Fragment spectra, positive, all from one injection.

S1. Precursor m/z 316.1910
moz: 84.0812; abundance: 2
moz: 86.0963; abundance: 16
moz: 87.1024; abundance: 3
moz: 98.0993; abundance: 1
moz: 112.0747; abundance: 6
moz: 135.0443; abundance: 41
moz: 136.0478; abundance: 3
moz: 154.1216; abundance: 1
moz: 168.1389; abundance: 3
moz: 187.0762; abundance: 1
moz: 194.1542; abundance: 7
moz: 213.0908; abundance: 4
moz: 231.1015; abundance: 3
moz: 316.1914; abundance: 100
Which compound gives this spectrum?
C19H25NO3, [M+H]+: piperettine or an isomer (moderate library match). C(CC=Cc1ccc2c(c1)OCO2)CCC(=O)N1CCCCC1. tR 5.6 min.
Peaks:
  84.0812: C5H10N+
  86.0963: C5H12N+
  135.0443: C8H7O2+
  187.0762: C12H11O2+
  194.1542: C12H20NO+
  213.0908: C14H13O2+
  231.1015: C14H15O3+
  316.1914: C19H26NO3+ precursor

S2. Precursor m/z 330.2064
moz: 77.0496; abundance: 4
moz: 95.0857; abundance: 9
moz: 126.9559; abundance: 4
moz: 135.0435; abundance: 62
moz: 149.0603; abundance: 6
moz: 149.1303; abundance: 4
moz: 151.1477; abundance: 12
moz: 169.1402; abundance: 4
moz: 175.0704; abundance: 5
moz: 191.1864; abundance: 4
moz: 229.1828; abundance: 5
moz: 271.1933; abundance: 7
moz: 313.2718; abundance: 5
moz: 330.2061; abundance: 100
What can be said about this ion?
Ion formula C20H28NO3+; adduct and structure open. tR 5.8 min.
Peaks:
  95.0857: C7H11+
  135.0435: C8H7O2+
  149.0603: C9H9O2+
  151.1477: C11H19+
  271.1933: C18H25NO+•
  330.2061: C20H28NO3+ precursor

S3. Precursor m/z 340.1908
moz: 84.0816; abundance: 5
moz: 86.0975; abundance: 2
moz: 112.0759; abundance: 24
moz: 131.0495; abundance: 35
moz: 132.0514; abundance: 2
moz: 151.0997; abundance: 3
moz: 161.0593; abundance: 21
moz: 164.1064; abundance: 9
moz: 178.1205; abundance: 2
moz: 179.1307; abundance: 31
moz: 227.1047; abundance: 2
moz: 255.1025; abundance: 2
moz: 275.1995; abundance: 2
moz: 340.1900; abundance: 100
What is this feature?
Ion formula C21H26NO3+; adduct and structure open. tR 5.9 min.
Peaks:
  84.0816: C5H10N+
  86.0975: C5H12N+
  112.0759: C6H10NO+
  131.0495: C9H7O+
  161.0593: C10H9O2+
  164.1064: C10H14NO+
  179.1307: C11H17NO+•
  255.1025: C16H15O3+
  340.1900: C21H26NO3+ precursor

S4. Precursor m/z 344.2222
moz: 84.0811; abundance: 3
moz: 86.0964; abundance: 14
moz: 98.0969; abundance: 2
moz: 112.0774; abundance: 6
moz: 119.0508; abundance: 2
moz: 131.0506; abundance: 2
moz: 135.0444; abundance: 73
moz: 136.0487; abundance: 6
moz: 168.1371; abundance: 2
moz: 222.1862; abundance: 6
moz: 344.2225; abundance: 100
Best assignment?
Putatively Piperolein B (C21H29NO3, [M+H]+): O=C(CCCCCCC=Cc1ccc2c(c1)OCO2)N1CCCCC1. tR 6.2 min.
Peaks:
  84.0811: C5H10N+ tetrahydropyridinium (piperidine type)
  86.0964: C5H12N+
  98.0969: C6H12N+
  135.0444: C8H7O2+
  222.1862: C14H24NO+
  344.2225: C21H30NO3+ precursor

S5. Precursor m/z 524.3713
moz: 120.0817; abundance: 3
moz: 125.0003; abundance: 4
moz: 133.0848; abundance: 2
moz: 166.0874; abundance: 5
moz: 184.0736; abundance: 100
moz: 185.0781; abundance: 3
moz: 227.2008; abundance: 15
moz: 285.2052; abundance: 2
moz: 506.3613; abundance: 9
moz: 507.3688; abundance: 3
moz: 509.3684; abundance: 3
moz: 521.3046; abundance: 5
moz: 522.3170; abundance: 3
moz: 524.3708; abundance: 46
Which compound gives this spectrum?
Ion formula C26H55NO7P+; adduct and structure open. tR 6.4 min.
Peaks:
  125.0003: C2H6O4P+
  166.0874: C9H12NO2+
  184.0736: C5H15NO4P+
  227.2008: C14H27O2+
  506.3613: C26H53NO6P+
  524.3708: C26H55NO7P+ precursor

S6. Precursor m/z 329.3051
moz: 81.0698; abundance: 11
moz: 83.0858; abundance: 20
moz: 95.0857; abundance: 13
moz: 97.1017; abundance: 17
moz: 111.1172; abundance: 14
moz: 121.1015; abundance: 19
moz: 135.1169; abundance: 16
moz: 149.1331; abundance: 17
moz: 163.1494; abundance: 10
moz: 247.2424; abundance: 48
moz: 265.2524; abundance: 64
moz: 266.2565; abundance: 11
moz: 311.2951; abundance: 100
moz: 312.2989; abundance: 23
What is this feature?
C20H41O3+; most likely C20H40O3 as [M+H]+. No structure assigned. Likely class: Fatty Acyls. tR 7.6 min.
Ranked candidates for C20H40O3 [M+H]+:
  0.09 ethyl 12-hydroxyoctadecanoate, CCCCCCC(O)CCCCCCCCCCC(=O)OCC
  0.07 ethyl 10-hydroxyoctadecanoate, CCCCCCCCC(O)CCCCCCCCC(=O)OCC
  0.06 ethyl 9-hydroxyoctadecanoate, CCCCCCCCCC(O)CCCCCCCC(=O)OCC
  0.78 other
Peaks:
  81.0698: C6H9+
  83.0858: C6H11+
  95.0857: C7H11+
  97.1017: C7H13+
  111.1172: C8H15+
  121.1015: C9H13+
  135.1169: C10H15+
  149.1331: C11H17+
  163.1494: C12H19+
  247.2424: C18H31+
  265.2524: C18H33O+
  311.2951: C20H39O2+

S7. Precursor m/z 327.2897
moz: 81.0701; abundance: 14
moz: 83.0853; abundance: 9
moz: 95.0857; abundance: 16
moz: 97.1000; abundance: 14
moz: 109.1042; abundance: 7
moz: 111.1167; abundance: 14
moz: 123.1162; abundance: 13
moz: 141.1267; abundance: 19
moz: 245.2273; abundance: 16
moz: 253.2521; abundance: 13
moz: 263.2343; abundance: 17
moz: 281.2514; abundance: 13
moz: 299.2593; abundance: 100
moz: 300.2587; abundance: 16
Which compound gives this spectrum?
C20H39O3+; most likely C20H38O3 as [M+H]+. No structure assigned. tR 7.8 min.
Ranked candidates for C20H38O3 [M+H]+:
  0.25 ethyl 10-oxooctadecanoate, CCCCCCCCC(=O)CCCCCCCCC(=O)OCC
  0.75 other
Peaks:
  81.0701: C6H9+
  83.0853: C6H11+
  95.0857: C7H11+
  111.1167: C8H15+
  123.1162: C9H15+
  141.1267: C9H17O+
  245.2273: C18H29+
  253.2521: C17H33O+
  299.2593: C18H35O3+

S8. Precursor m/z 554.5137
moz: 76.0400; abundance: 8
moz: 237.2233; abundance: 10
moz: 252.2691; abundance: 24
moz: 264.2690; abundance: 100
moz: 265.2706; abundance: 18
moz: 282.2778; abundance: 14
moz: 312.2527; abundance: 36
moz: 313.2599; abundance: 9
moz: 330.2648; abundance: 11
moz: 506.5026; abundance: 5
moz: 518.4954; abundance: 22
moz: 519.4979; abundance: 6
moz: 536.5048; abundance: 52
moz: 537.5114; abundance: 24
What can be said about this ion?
C34H68NO4+; most likely C34H67NO4 as [M+H]+. No structure assigned. tR 9.5 min.
Peaks:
  76.0400: C2H6NO2+
  252.2691: C17H34N+
  264.2690: C18H34N+
  312.2527: C18H34NO3+
  330.2648: C18H36NO4+
  518.4954: C34H64NO2+
  536.5048: C34H66NO3+

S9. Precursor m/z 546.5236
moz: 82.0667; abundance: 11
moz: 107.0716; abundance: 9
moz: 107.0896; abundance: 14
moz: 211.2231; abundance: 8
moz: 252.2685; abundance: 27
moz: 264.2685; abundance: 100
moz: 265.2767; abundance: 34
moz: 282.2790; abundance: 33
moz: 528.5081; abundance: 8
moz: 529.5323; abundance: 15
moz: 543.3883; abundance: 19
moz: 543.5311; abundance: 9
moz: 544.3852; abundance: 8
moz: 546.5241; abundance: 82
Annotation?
Ion formula C36H68NO2+; adduct and structure open. tR 9.9 min.
Peaks:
  252.2685: C17H34N+
  264.2685: C18H34N+
  282.2790: C18H36NO+
  546.5241: C36H68NO2+ precursor

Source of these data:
Source: Homo sapiens
Instrument: maXis impact HD
This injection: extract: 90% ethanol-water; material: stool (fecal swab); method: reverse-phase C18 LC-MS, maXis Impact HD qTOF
Data set: American Gut Phase 1 - Metabolomics
Keywords: human, stool, fecal, metabolome
Accession: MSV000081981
